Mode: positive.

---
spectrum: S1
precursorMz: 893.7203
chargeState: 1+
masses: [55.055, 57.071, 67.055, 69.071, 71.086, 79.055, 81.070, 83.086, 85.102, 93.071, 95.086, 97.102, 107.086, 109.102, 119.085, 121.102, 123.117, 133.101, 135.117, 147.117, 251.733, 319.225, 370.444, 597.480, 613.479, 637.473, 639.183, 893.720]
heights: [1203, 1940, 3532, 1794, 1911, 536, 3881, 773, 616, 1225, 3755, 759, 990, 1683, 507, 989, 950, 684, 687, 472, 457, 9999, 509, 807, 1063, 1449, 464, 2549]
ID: Best ion formula, uncertain: C55H98NaO7+. Retention 8.7 min.
Peaks:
893.720: C55H98NaO7+ precursor
319.225: C18H32NaO3+
147.117: C11H15+
135.117: C10H15+
133.101: C10H13+
123.117: C9H15+
121.102: C9H13+
119.085: C9H11+
109.102: C8H13+
107.086: C8H11+
97.102: C7H13+
95.086: C7H11+
93.071: C7H9+
85.102: C6H13+
83.086: C6H11+
81.070: C6H9+
79.055: C6H7+
71.086: C5H11+
69.071: C5H9+
67.055: C5H7+
57.071: C4H9+
55.055: C4H7+

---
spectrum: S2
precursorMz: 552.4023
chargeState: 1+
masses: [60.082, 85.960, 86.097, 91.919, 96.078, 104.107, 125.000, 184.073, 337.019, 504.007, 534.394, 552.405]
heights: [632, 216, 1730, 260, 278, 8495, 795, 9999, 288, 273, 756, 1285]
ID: [M+H]+ of LPC 20:0, C28H58NO7P (rule-based lipid annotation). Retention 6.2 min.
Peaks:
552.405: C28H59NO7P+ precursor
534.394: C28H57NO6P+ loss of H2O
184.073: C5H15NO4P+
125.000: C2H6O4P+
104.107: C5H14NO+
86.097: C5H12N+
60.082: C3H10N+

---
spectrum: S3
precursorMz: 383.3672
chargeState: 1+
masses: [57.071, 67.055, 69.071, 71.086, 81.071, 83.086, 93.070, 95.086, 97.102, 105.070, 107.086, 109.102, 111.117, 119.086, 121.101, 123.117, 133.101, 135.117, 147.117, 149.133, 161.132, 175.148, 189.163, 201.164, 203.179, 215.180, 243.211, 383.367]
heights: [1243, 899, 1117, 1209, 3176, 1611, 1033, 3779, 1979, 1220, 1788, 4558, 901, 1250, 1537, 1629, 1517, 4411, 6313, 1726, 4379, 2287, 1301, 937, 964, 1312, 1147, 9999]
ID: Ion formula C28H47+; adduct and structure open. Class: Steroids and steroid derivatives. Confidence 1.00. Retention 7.0 min.
Peaks:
383.367: C28H47+ precursor
243.211: C18H27+
215.180: C16H23+
203.179: C15H23+
201.164: C15H21+
175.148: C13H19+
161.132: C12H17+
149.133: C11H17+
147.117: C11H15+
135.117: C10H15+
133.101: C10H13+
123.117: C9H15+
121.101: C9H13+
119.086: C9H11+
111.117: C8H15+
109.102: C8H13+
107.086: C8H11+
105.070: C8H9+
97.102: C7H13+
95.086: C7H11+
93.070: C7H9+
83.086: C6H11+
81.071: C6H9+
71.086: C5H11+
69.071: C5H9+
67.055: C5H7+
57.071: C4H9+
Ranked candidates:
Campesterol, CC(C)C(C)CCC(C)C1CCC2C3CC=C4CC(O)CCC4(C)C3CCC12C as [M+H-H2O]+: 0.26
6alpha-hydroxycampestanol, CC(C)C(C)CCC(C)C1CCC2C3CC(O)C4CC(O)CCC4(C)C3CCC12C as [M+H-2H2O]+: 0.04
none of these: 0.70

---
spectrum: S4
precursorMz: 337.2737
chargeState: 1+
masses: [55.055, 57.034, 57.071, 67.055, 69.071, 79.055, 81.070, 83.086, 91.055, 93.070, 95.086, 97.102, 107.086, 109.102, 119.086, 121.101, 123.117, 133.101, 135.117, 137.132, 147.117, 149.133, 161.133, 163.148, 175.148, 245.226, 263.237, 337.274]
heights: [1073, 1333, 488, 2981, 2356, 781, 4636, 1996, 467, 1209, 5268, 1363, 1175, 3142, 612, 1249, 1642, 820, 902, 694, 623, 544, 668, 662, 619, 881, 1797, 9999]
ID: Ion formula C21H37O3+; adduct and structure open. Confidence 1.00. Retention 6.1 min.
Peaks:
337.274: C21H37O3+ precursor
263.237: C18H31O+ loss of C3H6O2
245.226: C18H29+ loss of C3H8O3
163.148: C12H19+
161.133: C12H17+
149.133: C11H17+
147.117: C11H15+
137.132: C10H17+
135.117: C10H15+
133.101: C10H13+
123.117: C9H15+
121.101: C9H13+
119.086: C9H11+
109.102: C8H13+
107.086: C8H11+
97.102: C7H13+
95.086: C7H11+
93.070: C7H9+
91.055: C7H7+
83.086: C6H11+
81.070: C6H9+
79.055: C6H7+
69.071: C5H9+
67.055: C5H7+
57.071: C4H9+
57.034: C3H5O+
55.055: C4H7+

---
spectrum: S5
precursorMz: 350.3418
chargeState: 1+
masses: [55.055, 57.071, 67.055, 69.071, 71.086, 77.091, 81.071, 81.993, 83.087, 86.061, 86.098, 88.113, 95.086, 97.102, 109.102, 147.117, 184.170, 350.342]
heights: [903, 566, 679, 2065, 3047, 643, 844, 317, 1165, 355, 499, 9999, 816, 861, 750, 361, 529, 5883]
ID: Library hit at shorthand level: *NCCCCC with * = one 18:2 acyl chain | C23H43NO | [M+H]+. Double-bond position and branching are not determined. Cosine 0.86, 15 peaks. Retention 7.0 min.
Peaks:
350.342: C23H44NO+ precursor
184.170: C11H22NO+
147.117: C11H15+
109.102: C8H13+
97.102: C7H13+
95.086: C7H11+
88.113: C5H14N+
86.098: C5H12N+
86.061: C4H8NO+
83.087: C6H11+
81.071: C6H9+
71.086: C5H11+
69.071: C5H9+
67.055: C5H7+
57.071: C4H9+
55.055: C4H7+

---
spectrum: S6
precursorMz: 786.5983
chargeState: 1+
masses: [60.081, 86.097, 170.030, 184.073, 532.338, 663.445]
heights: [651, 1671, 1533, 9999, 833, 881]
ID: Fragments are those of a phosphatidylcholine. Mass fits PC 36:2, C44H84NO8P, as [M+H]+. Retention 8.4 min.
Peaks:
184.073: C5H15NO4P+
86.097: C5H12N+
60.081: C3H10N+

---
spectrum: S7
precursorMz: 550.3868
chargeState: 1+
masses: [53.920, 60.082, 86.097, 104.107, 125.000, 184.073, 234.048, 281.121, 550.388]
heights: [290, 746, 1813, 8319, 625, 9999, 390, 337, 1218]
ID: Lipid: LPC 20:1 (C28H56NO7P, [M+H]+). Retention 5.8 min.
Peaks:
550.388: C28H57NO7P+ precursor
184.073: C5H15NO4P+
125.000: C2H6O4P+
104.107: C5H14NO+
86.097: C5H12N+
60.082: C3H10N+

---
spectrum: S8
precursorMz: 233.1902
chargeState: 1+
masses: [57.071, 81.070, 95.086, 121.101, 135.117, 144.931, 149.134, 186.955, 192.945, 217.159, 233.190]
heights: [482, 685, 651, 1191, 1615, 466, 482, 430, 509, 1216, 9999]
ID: Ion formula C16H25O+; adduct and structure open. Confidence 1.00. Retention 5.8 min.
Peaks:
233.190: C16H25O+ precursor
217.159: C15H21O+ loss of CH4
149.134: C11H17+ loss of C5H8O
135.117: C10H15+ loss of C6H10O
121.101: C9H13+
95.086: C7H11+
81.070: C6H9+
57.071: C4H9+
Ranked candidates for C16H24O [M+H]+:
1-(2,6,6-Trimethyl-2-cyclohexen-1-yl)-1,6-heptadien-3-one, C=CCCC(=O)C=CC1C(C)=CCCC1(C)C: 0.07
2,6-ditert-butyl-4-ethenylphenol, C=Cc1cc(C(C)(C)C)c(O)c(C(C)(C)C)c1: 0.05
none of these: 0.88

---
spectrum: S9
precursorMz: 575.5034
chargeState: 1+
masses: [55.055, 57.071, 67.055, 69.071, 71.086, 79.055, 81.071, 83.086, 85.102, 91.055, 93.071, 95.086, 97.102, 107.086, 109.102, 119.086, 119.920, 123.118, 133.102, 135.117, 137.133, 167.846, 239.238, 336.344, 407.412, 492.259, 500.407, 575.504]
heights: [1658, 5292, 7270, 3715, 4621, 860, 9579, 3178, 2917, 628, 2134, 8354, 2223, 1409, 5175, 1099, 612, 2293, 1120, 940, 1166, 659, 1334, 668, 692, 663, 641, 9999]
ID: Ion C37H67O4+, likely [M+H-H2O]+ of C37H68O5; structure open. Class: Glycerolipids. Confidence 0.93. Retention 6.1 min.
Peaks:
575.504: C37H67O4+ precursor
239.238: C16H31O+
137.133: C10H17+
135.117: C10H15+
133.102: C10H13+
123.118: C9H15+
119.086: C9H11+
109.102: C8H13+
107.086: C8H11+
97.102: C7H13+
95.086: C7H11+
93.071: C7H9+
91.055: C7H7+
85.102: C6H13+
83.086: C6H11+
81.071: C6H9+
79.055: C6H7+
71.086: C5H11+
69.071: C5H9+
67.055: C5H7+
57.071: C4H9+
55.055: C4H7+

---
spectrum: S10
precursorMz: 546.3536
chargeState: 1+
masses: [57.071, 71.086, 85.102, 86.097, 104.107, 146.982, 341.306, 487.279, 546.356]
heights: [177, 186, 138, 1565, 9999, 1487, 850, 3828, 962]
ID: LPC 18:0, C26H54NO7P, [M+Na]+ (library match). Class: lysophosphatidylcholine. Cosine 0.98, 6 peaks. Retention 5.7 min.
Peaks:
546.356: C26H54NNaO7P+ precursor
487.279: C23H45NaO7P+ loss of C3H9N
341.306: C21H41O3+
146.982: C2H5NaO4P+
104.107: C5H14NO+
86.097: C5H12N+
85.102: C6H13+

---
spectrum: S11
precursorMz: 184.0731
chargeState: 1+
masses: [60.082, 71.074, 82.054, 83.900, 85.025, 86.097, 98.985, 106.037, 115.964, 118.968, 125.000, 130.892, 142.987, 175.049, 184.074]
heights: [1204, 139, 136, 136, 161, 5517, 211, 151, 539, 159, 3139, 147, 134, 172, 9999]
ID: Ion formula C5H15NO4P+; adduct and structure open. Confidence 1.00. Retention 5.2 min.
Peaks:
184.074: C5H15NO4P+ precursor
125.000: C2H6O4P+ loss of C3H9N
86.097: C5H12N+ loss of H3PO4
60.082: C3H10N+

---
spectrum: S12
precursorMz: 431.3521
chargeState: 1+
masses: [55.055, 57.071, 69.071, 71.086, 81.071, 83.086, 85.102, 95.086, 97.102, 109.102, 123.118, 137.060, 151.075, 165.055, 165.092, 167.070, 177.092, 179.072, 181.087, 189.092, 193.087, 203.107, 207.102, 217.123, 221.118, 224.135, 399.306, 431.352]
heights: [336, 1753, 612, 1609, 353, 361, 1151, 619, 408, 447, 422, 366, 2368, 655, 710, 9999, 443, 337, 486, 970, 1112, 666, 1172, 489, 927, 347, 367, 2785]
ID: Ion formula C28H47O3+; adduct and structure open. Class: Prenol lipids. Confidence 0.99. Retention 7.8 min.
Peaks:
431.352: C28H47O3+ precursor
221.118: C13H17O3+
217.123: C14H17O2+
207.102: C12H15O3+
203.107: C13H15O2+
193.087: C11H13O3+
189.092: C12H13O2+
181.087: C10H13O3+
177.092: C11H13O2+
167.070: C9H11O3+
165.092: C10H13O2+
165.055: C9H9O3+
151.075: C9H11O2+
123.118: C9H15+
109.102: C8H13+
97.102: C7H13+
95.086: C7H11+
85.102: C6H13+
71.086: C5H11+
69.071: C5H9+
57.071: C4H9+

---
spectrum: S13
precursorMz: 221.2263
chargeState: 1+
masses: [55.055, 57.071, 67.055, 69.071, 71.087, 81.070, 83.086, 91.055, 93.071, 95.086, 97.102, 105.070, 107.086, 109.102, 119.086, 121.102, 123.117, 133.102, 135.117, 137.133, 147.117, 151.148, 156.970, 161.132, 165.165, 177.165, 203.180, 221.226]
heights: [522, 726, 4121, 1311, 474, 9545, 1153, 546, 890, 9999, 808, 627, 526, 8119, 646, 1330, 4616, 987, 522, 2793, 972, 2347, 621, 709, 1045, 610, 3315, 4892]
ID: Ion formula C16H29+; adduct and structure open. Confidence 1.00. Retention 6.5 min.
Peaks:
221.226: C16H29+ precursor
177.165: C13H21+ loss of C3H8
165.165: C12H21+ loss of C4H8
151.148: C11H19+ loss of C5H10
137.133: C10H17+ loss of C6H12
135.117: C10H15+ loss of C6H14
123.117: C9H15+ loss of C7H14
121.102: C9H13+
109.102: C8H13+
107.086: C8H11+
97.102: C7H13+
95.086: C7H11+
93.071: C7H9+
83.086: C6H11+
81.070: C6H9+
71.087: C5H11+
69.071: C5H9+
67.055: C5H7+
57.071: C4H9+
55.055: C4H7+

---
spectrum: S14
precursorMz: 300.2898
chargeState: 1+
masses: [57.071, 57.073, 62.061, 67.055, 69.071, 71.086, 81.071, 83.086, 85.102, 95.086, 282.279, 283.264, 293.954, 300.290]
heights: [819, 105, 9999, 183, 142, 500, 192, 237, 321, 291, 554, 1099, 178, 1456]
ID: [M+H]+, C18H37NO2, CCCCCCCCCCCCCCCC(=O)NCCO, Palmitoylethanolamide [level 2] Lipid shorthand: NAE 16:0. Chain, branch and double-bond positions are not determined. Belongs to Organic acids and derivatives > Carboximidic acids and derivatives. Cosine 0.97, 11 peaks. Retention 6.0 min.
Peaks:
300.290: C18H38NO2+ precursor
283.264: C18H35O2+ loss of NH3
95.086: C7H11+
85.102: C6H13+
83.086: C6H11+
81.071: C6H9+
71.086: C5H11+
69.071: C5H9+
67.055: C5H7+
62.061: C2H8NO+
57.071: C4H9+

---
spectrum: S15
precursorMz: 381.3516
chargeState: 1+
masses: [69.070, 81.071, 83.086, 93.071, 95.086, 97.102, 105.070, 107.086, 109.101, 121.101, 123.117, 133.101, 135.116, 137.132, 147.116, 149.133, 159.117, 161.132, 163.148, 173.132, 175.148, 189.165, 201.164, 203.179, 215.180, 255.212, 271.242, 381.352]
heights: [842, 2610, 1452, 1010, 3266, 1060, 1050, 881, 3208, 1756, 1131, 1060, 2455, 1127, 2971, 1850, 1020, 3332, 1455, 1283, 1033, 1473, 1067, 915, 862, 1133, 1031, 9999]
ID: Ion formula C28H45+; adduct and structure open. Class: Steroids and steroid derivatives. Confidence 0.98. Retention 6.6 min.
Peaks:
381.352: C28H45+ precursor
255.212: C19H27+
215.180: C16H23+
203.179: C15H23+
201.164: C15H21+
189.165: C14H21+
175.148: C13H19+
163.148: C12H19+
161.132: C12H17+
159.117: C12H15+
149.133: C11H17+
137.132: C10H17+
133.101: C10H13+
123.117: C9H15+
121.101: C9H13+
109.101: C8H13+
107.086: C8H11+
105.070: C8H9+
97.102: C7H13+
95.086: C7H11+
93.071: C7H9+
83.086: C6H11+
81.071: C6H9+
69.070: C5H9+

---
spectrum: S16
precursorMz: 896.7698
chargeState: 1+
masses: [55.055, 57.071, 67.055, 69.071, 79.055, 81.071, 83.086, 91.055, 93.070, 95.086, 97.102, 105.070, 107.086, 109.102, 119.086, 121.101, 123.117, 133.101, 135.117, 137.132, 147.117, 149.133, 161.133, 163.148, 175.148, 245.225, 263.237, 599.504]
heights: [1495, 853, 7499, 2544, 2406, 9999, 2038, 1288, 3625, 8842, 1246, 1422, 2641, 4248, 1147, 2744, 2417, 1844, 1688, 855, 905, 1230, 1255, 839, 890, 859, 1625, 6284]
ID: Lipid: TG 54:6 (C57H98O6, [M+NH4]+). Retention 7.6 min.
Peaks:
599.504: C39H67O4+
263.237: C18H31O+
175.148: C13H19+
163.148: C12H19+
161.133: C12H17+
149.133: C11H17+
147.117: C11H15+
137.132: C10H17+
135.117: C10H15+
133.101: C10H13+
123.117: C9H15+
121.101: C9H13+
119.086: C9H11+
109.102: C8H13+
107.086: C8H11+
105.070: C8H9+
97.102: C7H13+
95.086: C7H11+
93.070: C7H9+
91.055: C7H7+
83.086: C6H11+
81.071: C6H9+
79.055: C6H7+
69.071: C5H9+
67.055: C5H7+
57.071: C4H9+
55.055: C4H7+

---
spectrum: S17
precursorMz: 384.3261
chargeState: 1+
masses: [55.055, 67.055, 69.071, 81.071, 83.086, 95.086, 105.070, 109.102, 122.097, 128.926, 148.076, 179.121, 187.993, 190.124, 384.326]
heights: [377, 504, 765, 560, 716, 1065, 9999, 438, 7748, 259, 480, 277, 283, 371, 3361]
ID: Ion C26H42NO+, likely [M+H]+ of C26H41NO; structure open. Class: Fatty Acyls. Confidence 0.73. Retention 6.9 min.
Peaks:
384.326: C26H42NO+ precursor
148.076: C9H10NO+
122.097: C8H12N+
109.102: C8H13+
105.070: C8H9+
95.086: C7H11+
83.086: C6H11+
81.071: C6H9+
69.071: C5H9+
67.055: C5H7+

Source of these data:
Study organism: Homo sapiens
Instrument: Q Exactive
Run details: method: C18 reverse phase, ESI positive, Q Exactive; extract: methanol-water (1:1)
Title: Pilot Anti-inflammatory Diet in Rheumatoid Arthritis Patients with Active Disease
